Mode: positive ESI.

{"Id": 1, "ParentMz": 449.1079, "ChargeState": "1+", "peakList": [[271.0620,1.00,"C15H11O5+ (loss of C6H10O6)"],[272.0668,0.56],[153.0188,0.28,"C7H5O4+"],[300.0620,0.24],[313.0729,0.15,"C17H13O6+ (loss of C4H8O5)"],[299.0527,0.13,"C16H11O6+ (loss of C5H10O5)"],[243.0663,0.12,"C14H11O4+"],[273.0667,0.09],[258.0538,0.07],[311.0525,0.06,"C17H11O6+ (loss of C4H10O5)"],[255.0681,0.06],[301.0694,0.06,"C16H13O6+ (loss of C5H8O5)"],[329.0676,0.05,"C17H13O7+ (loss of C4H8O4)"],[203.0355,0.05,"C11H7O4+"],[187.9528,0.05],[286.0488,0.04]]}
The ion is C21H21O11+. Confidence 0.92. Observed at 3.2 min.

{"Id": 2, "ParentMz": 549.1558, "ChargeState": "1+", "peakList": [[271.0587,1.00,"C15H11O5+"],[272.0668,0.12],[153.0188,0.10,"C7H5O4+"]]}
The ion is C26H29O13+. Confidence 0.96. Observed at 3.5 min.
Candidates for C26H28O13 [M+H]+, with the chance of each: CC1OC(Oc2cc(O)c3c(=O)cc(-c4ccc(O)cc4)oc3c2)C(O)C(O)C1OC1OCC(O)C(O)C1O 0.13; O=c1cc(-c2ccc(O)cc2)oc2cc(OC3OC(CO)C(C4OCC(O)(CO)C4O)C(O)C3O)cc(O)c12 0.09; CC1OC(Oc2ccc3c(=O)c(OC4OCC(O)(CO)C4O)c(-c4ccc(O)cc4)oc3c2)C(O)C(O)C1O 0.03; none of these 0.75

{"Id": 3, "ParentMz": 447.0895, "ChargeState": "1+", "peakList": [[271.0620,1.00,"C15H11O5+ (loss of C6H8O6)"],[153.0188,0.48,"C7H5O4+"],[119.0484,0.14,"C8H7O+"],[272.0634,0.12],[91.0514,0.07],[145.0288,0.06,"C9H5O2+"],[121.0258,0.05]]}
Likely formula C21H18O11 ([M+H]+, ion C21H19O11+). Confidence 0.95. Observed at 3.7 min.
Candidates for C21H18O11 [M+H]+, with the chance of each: O=C(O)C1OC(Oc2cc(O)c3c(=O)c(-c4ccc(O)cc4)coc3c2)C(O)C(O)C1O 0.16; none of these 0.84

{"Id": 4, "ParentMz": 447.0895, "ChargeState": "1+", "peakList": [[271.0620,1.00,"C15H11O5+ (loss of C6H8O6)"],[153.0188,0.59,"C7H5O4+"],[119.0484,0.19,"C8H7O+"],[272.0668,0.15],[91.0514,0.13],[154.0253,0.10],[121.0280,0.08,"C7H5O2+"],[145.0288,0.07,"C9H5O2+"],[163.0441,0.07],[169.0608,0.06],[187.9556,0.06],[243.0695,0.05],[241.0672,0.04]]}
C21H18O11, [M+H]+: apigenin-7-O-glucuronide or an isomer (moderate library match). O=C(O)C1OC(Oc2cc(O)c3c(=O)cc(-c4ccc(O)cc4)oc3c2)C(O)C(O)C1O. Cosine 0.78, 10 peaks. Observed at 3.8 min.

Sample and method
Species: Tasmannia piperita
MS platform: Xevo G2 XS Tof
Preparation in this study: Plant extract analysed by UPLC-QTOF (Xevo G2 XS) in data-dependent acquisition mode.
Study design: Metabolomics profiling of an extract of the plant Tasmannia piperita, studied as a natural fungicide. Runs include data-dependent acquisitions of different extract preparations and acquisitions at different collision energy ramps.
Material: plant extract
Method: collision energy ramp 45-60 V
Title: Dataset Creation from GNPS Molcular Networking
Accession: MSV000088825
